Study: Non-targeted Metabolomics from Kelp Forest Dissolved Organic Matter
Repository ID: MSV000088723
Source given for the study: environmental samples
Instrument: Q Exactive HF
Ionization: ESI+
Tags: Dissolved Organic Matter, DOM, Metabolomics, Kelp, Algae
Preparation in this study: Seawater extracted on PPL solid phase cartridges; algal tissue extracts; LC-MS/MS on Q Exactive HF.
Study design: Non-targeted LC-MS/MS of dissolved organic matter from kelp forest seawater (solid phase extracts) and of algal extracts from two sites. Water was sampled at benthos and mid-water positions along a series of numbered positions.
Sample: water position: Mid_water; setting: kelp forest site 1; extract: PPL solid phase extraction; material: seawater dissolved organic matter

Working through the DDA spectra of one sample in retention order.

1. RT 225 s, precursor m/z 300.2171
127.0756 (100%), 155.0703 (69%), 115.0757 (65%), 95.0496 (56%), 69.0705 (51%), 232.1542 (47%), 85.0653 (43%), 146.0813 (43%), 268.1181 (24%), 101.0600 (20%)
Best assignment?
Tentative composition C16H30NO4+.
Fragment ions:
69.0705 = C5H9+
85.0653 = C5H9O+
95.0496 = C6H7O+
101.0600 = C5H9O2+
115.0757 = C6H11O2+
127.0756 = C7H11O2+
146.0813 = C6H12NO3+
155.0703 = C8H11O3+
232.1542 = C11H22NO4+

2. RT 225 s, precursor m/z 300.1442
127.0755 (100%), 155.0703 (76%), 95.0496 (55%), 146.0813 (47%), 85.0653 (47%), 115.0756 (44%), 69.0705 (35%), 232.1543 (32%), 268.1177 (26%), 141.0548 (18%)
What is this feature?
Likely formula C14H21NO6 ([M+H]+, ion C14H22NO6+).
Fragment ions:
69.0705 = C5H9+
85.0653 = C5H9O+
95.0496 = C6H7O+
115.0756 = C6H11O2+
127.0755 = C7H11O2+
141.0548 = C7H9O3+
146.0813 = C6H12NO3+
155.0703 = C8H11O3+

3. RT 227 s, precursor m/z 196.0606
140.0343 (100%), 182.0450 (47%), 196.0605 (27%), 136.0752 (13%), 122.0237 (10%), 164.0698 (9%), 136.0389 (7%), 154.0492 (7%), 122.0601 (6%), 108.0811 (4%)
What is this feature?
Likely formula C9H9NO4 ([M+H]+, ion C9H10NO4+). Class: Pyridines and derivatives.
Structure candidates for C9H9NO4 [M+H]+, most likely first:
COC(=O)c1cccc(C(=O)OC)n1 (0.37)
something else (0.63)
Fragment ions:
122.0237 = C6H4NO2+
122.0601 = C7H8NO+
136.0389 = C7H6NO2+
140.0343 = C6H6NO3+
182.0450 = C8H8NO4+
196.0605 = precursor

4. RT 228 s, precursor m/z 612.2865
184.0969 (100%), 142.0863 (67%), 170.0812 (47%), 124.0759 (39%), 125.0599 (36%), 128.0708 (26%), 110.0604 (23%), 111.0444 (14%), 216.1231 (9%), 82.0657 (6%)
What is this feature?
Tentative composition C26H46NO15+. Class: Organooxygen compounds.
Fragment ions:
82.0657 = C5H8N+
110.0604 = C6H8NO+
111.0444 = C6H7O2+
124.0759 = C7H10NO+
125.0599 = C7H9O2+
128.0708 = C6H10NO2+
142.0863 = C7H12NO2+
170.0812 = C8H12NO3+
184.0969 = C9H14NO3+
216.1231 = C10H18NO4+

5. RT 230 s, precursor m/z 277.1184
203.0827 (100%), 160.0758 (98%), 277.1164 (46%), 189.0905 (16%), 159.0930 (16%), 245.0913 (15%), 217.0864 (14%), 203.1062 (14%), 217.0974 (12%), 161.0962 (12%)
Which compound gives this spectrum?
Likely formula C14H16N2O4 ([M+H]+, ion C14H17N2O4+).
Structure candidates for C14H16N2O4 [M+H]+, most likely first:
COC(=O)CC(=O)NCCc1c[nH]c2ccc(O)cc12 (in silico) (0.15)
Bufobutanoic Acid, O=C(O)CCC(=O)NCCc1c[nH]c2ccc(O)cc12 (0.04)
something else (0.81)
Fragment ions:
159.0930 = C10H11N2+
160.0758 = C10H10NO+
161.0962 = C11H13O+
203.0827 = C11H11N2O2+
217.0864 = C13H13O3+
217.0974 = C12H13N2O2+
277.1164 = precursor

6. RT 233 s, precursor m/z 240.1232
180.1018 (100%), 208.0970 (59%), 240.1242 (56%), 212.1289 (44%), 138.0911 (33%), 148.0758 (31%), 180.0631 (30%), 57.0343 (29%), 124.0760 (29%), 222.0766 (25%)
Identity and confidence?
Composition C12H18NO4+; not identified further.
Fragment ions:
57.0343 = C3H5O+
124.0760 = C7H10NO+
138.0911 = C8H12NO+
148.0758 = C9H10NO+
180.1018 = C10H14NO2+
208.0970 = C11H14NO3+
212.1289 = C11H18NO3+
240.1242 = precursor

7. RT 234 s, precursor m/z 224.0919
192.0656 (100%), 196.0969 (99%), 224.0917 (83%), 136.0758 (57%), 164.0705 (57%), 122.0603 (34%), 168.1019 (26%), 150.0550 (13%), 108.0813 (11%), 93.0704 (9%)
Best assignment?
Composition C11H14NO4+; not identified further.
Fragment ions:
93.0704 = C7H9+
108.0813 = C7H10N+
122.0603 = C7H8NO+
136.0758 = C8H10NO+
150.0550 = C8H8NO2+
164.0705 = C9H10NO2+
168.1019 = C9H14NO2+
192.0656 = C10H10NO3+
196.0969 = C10H14NO3+
224.0917 = precursor

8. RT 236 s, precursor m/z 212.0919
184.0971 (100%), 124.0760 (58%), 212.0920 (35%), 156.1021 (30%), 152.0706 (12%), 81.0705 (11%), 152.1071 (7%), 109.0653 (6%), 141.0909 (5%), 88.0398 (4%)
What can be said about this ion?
Composition C10H14NO4+; not identified further.
Fragment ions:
81.0705 = C6H9+
88.0398 = C3H6NO2+
109.0653 = C7H9O+
124.0760 = C7H10NO+
141.0909 = C8H13O2+
152.0706 = C8H10NO2+
156.1021 = C8H14NO2+
184.0971 = C9H14NO3+
212.0920 = precursor

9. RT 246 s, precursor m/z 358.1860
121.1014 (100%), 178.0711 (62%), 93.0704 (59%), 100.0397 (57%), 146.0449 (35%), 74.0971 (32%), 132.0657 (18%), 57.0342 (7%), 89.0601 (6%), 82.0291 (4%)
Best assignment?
Composition C17H28NO7+; not identified further.
Fragment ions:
57.0342 = C3H5O+
74.0971 = C4H12N+
82.0291 = C4H4NO+
89.0601 = C4H9O2+
93.0704 = C7H9+
100.0397 = C4H6NO2+
121.1014 = C9H13+
132.0657 = C5H10NO3+
146.0449 = C5H8NO4+
178.0711 = C6H12NO5+

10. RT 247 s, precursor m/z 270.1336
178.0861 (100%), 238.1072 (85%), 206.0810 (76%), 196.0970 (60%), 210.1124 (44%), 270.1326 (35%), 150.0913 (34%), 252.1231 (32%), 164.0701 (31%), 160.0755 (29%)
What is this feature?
Composition C13H20NO5+; not identified further.
Fragment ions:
150.0913 = C9H12NO+
160.0755 = C10H10NO+
164.0701 = C9H10NO2+
178.0861 = C10H12NO2+
196.0970 = C10H14NO3+
206.0810 = C11H12NO3+
210.1124 = C11H16NO3+
238.1072 = C12H16NO4+
252.1231 = C13H18NO4+
270.1326 = precursor

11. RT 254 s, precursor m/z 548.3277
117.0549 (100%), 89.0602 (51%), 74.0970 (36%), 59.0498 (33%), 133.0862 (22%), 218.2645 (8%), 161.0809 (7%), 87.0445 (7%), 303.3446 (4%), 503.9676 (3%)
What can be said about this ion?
Composition C23H50NO13+; not identified further.
Fragment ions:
59.0498 = C3H7O+
87.0445 = C4H7O2+
89.0602 = C4H9O2+
117.0549 = C5H9O3+
133.0862 = C6H13O3+
161.0809 = C7H13O4+

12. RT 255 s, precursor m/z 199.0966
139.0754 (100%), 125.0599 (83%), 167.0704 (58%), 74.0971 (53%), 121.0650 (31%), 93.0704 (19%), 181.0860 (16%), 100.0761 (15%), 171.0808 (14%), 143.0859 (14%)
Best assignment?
Likely formula C10H14O4 ([M+H]+, ion C10H15O4+).
Fragment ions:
93.0704 = C7H9+
121.0650 = C8H9O+
125.0599 = C7H9O2+
139.0754 = C8H11O2+
167.0704 = C9H11O3+
181.0860 = C10H13O3+

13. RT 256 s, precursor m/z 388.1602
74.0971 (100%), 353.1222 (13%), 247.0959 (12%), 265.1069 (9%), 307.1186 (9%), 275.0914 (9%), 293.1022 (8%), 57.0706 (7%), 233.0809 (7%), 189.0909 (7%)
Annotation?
Composition C17H26NO9+; not identified further.
Fragment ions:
57.0706 = C4H9+
189.0909 = C12H13O2+
265.1069 = C14H17O5+
275.0914 = C15H15O5+
293.1022 = C15H17O6+
307.1186 = C16H19O6+

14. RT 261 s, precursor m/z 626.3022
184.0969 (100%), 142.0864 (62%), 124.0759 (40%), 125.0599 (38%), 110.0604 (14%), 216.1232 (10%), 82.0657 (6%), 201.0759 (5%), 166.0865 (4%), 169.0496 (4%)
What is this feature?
Formula only (level 4): ion C27H48NO15+; adduct uncertain.
Fragment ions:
125.0599 = C7H9O2+
166.0865 = C9H12NO2+
169.0496 = C8H9O4+
184.0969 = C9H14NO3+
201.0759 = C9H13O5+
216.1232 = C10H18NO4+

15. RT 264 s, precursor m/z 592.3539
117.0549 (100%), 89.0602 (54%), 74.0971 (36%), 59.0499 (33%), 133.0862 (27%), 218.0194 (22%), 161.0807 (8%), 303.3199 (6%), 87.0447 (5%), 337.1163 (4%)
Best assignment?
Composition C25H54NO14+; not identified further.
Fragment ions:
59.0499 = C3H7O+
87.0447 = C4H7O2+
89.0602 = C4H9O2+
117.0549 = C5H9O3+
133.0862 = C6H13O3+
161.0807 = C7H13O4+

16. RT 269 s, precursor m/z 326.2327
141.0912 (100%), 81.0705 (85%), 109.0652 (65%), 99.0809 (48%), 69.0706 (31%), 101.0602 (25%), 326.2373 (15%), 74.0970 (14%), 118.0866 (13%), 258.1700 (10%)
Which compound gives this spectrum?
Composition C18H32NO4+; not identified further.
Fragment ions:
69.0706 = C5H9+
74.0970 = C4H12N+
81.0705 = C6H9+
99.0809 = C6H11O+
101.0602 = C5H9O2+
109.0652 = C7H9O+
118.0866 = C5H12NO2+
141.0912 = C8H13O2+
258.1700 = C13H24NO4+
326.2373 = precursor

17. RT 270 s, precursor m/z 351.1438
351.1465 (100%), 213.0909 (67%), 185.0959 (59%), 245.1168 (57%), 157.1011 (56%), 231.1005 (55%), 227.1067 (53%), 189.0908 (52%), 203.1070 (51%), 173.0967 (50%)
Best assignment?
Likely formula C18H22O7 ([M+H]+, ion C18H23O7+).
Fragment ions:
157.1011 = C12H13+
173.0967 = C12H13O+
185.0959 = C13H13O+
189.0908 = C12H13O2+
203.1070 = C13H15O2+
213.0909 = C14H13O2+
227.1067 = C15H15O2+
351.1465 = precursor

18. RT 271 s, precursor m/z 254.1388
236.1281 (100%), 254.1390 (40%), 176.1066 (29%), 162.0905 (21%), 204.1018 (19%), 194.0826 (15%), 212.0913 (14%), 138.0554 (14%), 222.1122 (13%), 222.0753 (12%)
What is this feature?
Likely formula C13H19NO4 ([M+H]+, ion C13H20NO4+).
Fragment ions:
138.0554 = C7H8NO2+
176.1066 = C11H14NO+
194.0826 = C10H12NO3+
204.1018 = C12H14NO2+
222.1122 = C12H16NO3+
236.1281 = C13H18NO3+
254.1390 = precursor

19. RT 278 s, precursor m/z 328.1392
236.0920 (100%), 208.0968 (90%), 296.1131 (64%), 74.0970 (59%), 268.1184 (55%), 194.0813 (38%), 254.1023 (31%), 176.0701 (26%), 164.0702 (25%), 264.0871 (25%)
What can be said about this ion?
Likely formula C15H21NO7 ([M+H]+, ion C15H22NO7+).
Fragment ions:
74.0970 = C4H12N+
164.0702 = C9H10NO2+
194.0813 = C10H12NO3+
208.0968 = C11H14NO3+
236.0920 = C12H14NO4+
254.1023 = C12H16NO5+
264.0871 = C13H14NO5+
268.1184 = C13H18NO5+
296.1131 = C14H18NO6+

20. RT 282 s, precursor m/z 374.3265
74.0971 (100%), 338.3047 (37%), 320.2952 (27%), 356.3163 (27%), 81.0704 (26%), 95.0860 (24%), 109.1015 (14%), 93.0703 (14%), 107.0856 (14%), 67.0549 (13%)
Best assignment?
Likely formula C21H43NO4 ([M+H]+, ion C21H44NO4+).
Fragment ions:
67.0549 = C5H7+
74.0971 = C4H12N+
81.0704 = C6H9+
93.0703 = C7H9+
95.0860 = C7H11+
107.0856 = C8H11+
109.1015 = C8H13+
320.2952 = C21H38NO+
356.3163 = C21H42NO3+

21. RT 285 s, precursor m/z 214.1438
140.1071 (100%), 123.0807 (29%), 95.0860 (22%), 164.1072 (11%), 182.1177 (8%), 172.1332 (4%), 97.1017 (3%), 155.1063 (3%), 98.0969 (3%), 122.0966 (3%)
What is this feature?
Composition C11H20NO3+; not identified further.
Fragment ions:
95.0860 = C7H11+
123.0807 = C8H11O+
140.1071 = C8H14NO+
164.1072 = C10H14NO+
182.1177 = C10H16NO2+

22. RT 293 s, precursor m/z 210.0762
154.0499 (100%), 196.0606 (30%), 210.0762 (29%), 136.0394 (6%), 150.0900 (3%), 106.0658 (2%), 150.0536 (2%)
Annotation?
Composition C10H12NO4+; not identified further.
Fragment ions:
136.0394 = C7H6NO2+
154.0499 = C7H8NO3+
196.0606 = C9H10NO4+
210.0762 = precursor

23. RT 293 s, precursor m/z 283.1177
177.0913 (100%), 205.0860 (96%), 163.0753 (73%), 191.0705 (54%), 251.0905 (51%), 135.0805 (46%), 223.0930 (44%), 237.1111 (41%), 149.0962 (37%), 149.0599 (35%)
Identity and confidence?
Likely formula C14H18O6 ([M+H]+, ion C14H19O6+).
Fragment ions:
135.0805 = C9H11O+
149.0599 = C9H9O2+
149.0962 = C10H13O+
163.0753 = C10H11O2+
177.0913 = C11H13O2+
191.0705 = C11H11O3+
205.0860 = C12H13O3+

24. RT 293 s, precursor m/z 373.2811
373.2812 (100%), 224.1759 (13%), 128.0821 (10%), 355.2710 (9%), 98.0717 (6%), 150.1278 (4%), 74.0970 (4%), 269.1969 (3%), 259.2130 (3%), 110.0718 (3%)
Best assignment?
Likely formula C18H36N4O4 ([M+H]+, ion C18H37N4O4+).
Fragment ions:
74.0970 = C4H12N+
98.0717 = C4H8N3+
110.0718 = C5H8N3+
128.0821 = C5H10N3O+
150.1278 = C10H16N+
224.1759 = C12H22N3O+
259.2130 = C12H27N4O2+
355.2710 = C18H35N4O3+
373.2812 = precursor

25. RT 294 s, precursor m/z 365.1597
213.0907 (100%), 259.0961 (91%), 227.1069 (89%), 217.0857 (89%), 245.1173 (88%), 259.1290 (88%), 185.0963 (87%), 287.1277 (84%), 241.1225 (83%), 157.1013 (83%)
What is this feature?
Likely formula C19H24O7 ([M+H]+, ion C19H25O7+).
Fragment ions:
157.1013 = C12H13+
185.0963 = C13H13O+
213.0907 = C14H13O2+
217.0857 = C13H13O3+
227.1069 = C15H15O2+
241.1225 = C16H17O2+
245.1173 = C15H17O3+
287.1277 = C17H19O4+

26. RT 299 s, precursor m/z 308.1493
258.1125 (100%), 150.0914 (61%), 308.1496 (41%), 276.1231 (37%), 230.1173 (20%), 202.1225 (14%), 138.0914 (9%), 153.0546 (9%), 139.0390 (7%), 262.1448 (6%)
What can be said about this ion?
Likely formula C16H21NO5 ([M+H]+, ion C16H22NO5+).
Fragment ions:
138.0914 = C8H12NO+
139.0390 = C7H7O3+
150.0914 = C9H12NO+
153.0546 = C8H9O3+
202.1225 = C13H16NO+
230.1173 = C14H16NO2+
258.1125 = C15H16NO3+
262.1448 = C15H20NO3+
276.1231 = C15H18NO4+
308.1496 = precursor

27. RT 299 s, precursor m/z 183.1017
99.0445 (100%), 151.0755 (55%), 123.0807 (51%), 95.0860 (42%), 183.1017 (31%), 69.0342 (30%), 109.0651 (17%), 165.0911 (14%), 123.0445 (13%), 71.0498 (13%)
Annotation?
Composition C10H15O3+; not identified further.
Fragment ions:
69.0342 = C4H5O+
71.0498 = C4H7O+
95.0860 = C7H11+
99.0445 = C5H7O2+
109.0651 = C7H9O+
123.0445 = C7H7O2+
123.0807 = C8H11O+
151.0755 = C9H11O2+
165.0911 = C10H13O2+
183.1017 = precursor

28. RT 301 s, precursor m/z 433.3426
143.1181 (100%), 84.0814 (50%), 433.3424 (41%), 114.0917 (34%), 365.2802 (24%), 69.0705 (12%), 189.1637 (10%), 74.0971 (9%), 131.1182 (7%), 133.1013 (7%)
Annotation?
Composition C26H45N2O3+; not identified further.
Fragment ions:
69.0705 = C5H9+
74.0971 = C4H12N+
84.0814 = C5H10N+
114.0917 = C6H12NO+
131.1182 = C6H15N2O+
133.1013 = C10H13+
143.1181 = C7H15N2O+
189.1637 = C14H21+
365.2802 = C21H37N2O3+
433.3424 = precursor

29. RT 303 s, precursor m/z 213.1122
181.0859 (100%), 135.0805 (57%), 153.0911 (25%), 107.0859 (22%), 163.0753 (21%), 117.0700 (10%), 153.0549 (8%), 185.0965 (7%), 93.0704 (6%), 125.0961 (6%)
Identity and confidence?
Composition C11H17O4+; not identified further.
Fragment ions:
93.0704 = C7H9+
107.0859 = C8H11+
117.0700 = C9H9+
125.0961 = C8H13O+
135.0805 = C9H11O+
153.0549 = C8H9O3+
153.0911 = C9H13O2+
163.0753 = C10H11O2+
181.0859 = C10H13O3+

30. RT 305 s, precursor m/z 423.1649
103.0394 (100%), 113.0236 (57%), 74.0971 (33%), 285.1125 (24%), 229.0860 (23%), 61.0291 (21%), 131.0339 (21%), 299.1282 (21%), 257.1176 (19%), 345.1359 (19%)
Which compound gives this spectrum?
Likely formula C21H26O9 ([M+H]+, ion C21H27O9+).
Fragment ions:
61.0291 = C2H5O2+
103.0394 = C4H7O3+
113.0236 = C5H5O3+
131.0339 = C5H7O4+
229.0860 = C14H13O3+
257.1176 = C16H17O3+
285.1125 = C17H17O4+
299.1282 = C18H19O4+

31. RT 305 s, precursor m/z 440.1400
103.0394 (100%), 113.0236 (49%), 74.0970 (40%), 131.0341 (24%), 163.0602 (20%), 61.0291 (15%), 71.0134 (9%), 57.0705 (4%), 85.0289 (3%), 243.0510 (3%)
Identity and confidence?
Composition C16H26NO13+; not identified further.
Fragment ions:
61.0291 = C2H5O2+
71.0134 = C3H3O2+
103.0394 = C4H7O3+
113.0236 = C5H5O3+
131.0341 = C5H7O4+
163.0602 = C6H11O5+

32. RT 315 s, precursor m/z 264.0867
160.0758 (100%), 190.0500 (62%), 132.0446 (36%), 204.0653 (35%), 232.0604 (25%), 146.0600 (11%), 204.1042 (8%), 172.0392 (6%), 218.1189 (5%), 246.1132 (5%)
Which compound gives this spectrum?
Composition C13H14NO5+; not identified further.
Fragment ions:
132.0446 = C8H6NO+
146.0600 = C9H8NO+
160.0758 = C10H10NO+
172.0392 = C10H6NO2+
190.0500 = C10H8NO3+
204.0653 = C11H10NO3+
232.0604 = C12H10NO4+

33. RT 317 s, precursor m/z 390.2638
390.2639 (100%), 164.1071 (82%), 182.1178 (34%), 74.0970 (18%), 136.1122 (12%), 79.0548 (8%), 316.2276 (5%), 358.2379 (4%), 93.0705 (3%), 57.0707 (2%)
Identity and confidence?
Composition C23H36NO4+; not identified further.
Fragment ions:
74.0970 = C4H12N+
79.0548 = C6H7+
136.1122 = C9H14N+
164.1071 = C10H14NO+
182.1178 = C10H16NO2+
316.2276 = C20H30NO2+
358.2379 = C22H32NO3+
390.2639 = precursor

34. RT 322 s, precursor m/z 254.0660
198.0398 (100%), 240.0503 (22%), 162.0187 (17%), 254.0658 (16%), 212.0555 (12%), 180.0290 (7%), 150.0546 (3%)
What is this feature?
Likely formula C11H11NO6 ([M+H]+, ion C11H12NO6+).
Structure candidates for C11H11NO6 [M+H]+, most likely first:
trimethyl pyridine-2,4,6-tricarboxylate, COC(=O)c1cc(C(=O)OC)nc(C(=O)OC)c1 (0.42)
2-[2,6-bis(methoxycarbonyl)-4-pyridinyl]acetic acid, COC(=O)c1cc(CC(=O)O)cc(C(=O)OC)n1 (0.04)
dimethyl 4-acetyloxypyridine-2,6-dicarboxylate, COC(=O)c1cc(OC(C)=O)cc(C(=O)OC)n1 (0.04)
something else (0.50)
Fragment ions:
180.0290 = C8H6NO4+
198.0398 = C8H8NO5+
212.0555 = C9H10NO5+
240.0503 = C10H10NO6+
254.0658 = precursor

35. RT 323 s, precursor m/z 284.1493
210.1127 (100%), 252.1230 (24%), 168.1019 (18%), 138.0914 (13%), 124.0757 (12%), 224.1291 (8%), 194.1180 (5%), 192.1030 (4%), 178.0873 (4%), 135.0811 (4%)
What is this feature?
Likely formula C14H21NO5 ([M+H]+, ion C14H22NO5+).
Fragment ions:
124.0757 = C7H10NO+
138.0914 = C8H12NO+
168.1019 = C9H14NO2+
194.1180 = C11H16NO2+
210.1127 = C11H16NO3+
224.1291 = C12H18NO3+
252.1230 = C13H18NO4+

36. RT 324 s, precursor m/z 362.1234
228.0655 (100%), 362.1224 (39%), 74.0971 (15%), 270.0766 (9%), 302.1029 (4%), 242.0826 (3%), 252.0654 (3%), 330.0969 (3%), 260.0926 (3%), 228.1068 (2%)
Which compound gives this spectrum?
Likely formula C18H19NO7 ([M+H]+, ion C18H20NO7+).
Fragment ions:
74.0971 = C4H12N+
228.0655 = C13H10NO3+
270.0766 = C15H12NO4+
362.1224 = precursor

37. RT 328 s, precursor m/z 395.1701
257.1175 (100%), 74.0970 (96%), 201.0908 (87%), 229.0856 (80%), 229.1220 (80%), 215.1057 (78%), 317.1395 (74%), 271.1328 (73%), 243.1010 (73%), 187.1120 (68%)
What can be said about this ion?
Likely formula C20H26O8 ([M+H]+, ion C20H27O8+).
Fragment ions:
187.1120 = C13H15O+
201.0908 = C13H13O2+
229.1220 = C15H17O2+
257.1175 = C16H17O3+
271.1328 = C17H19O3+
317.1395 = C18H21O5+

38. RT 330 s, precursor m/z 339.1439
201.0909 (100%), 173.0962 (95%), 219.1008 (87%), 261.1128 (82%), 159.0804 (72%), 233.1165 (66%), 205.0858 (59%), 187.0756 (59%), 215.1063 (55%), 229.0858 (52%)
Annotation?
Likely formula C17H22O7 ([M+H]+, ion C17H23O7+).
Fragment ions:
159.0804 = C11H11O+
173.0962 = C12H13O+
187.0756 = C12H11O2+
201.0909 = C13H13O2+
205.0858 = C12H13O3+
215.1063 = C14H15O2+
229.0858 = C14H13O3+
261.1128 = C15H17O4+
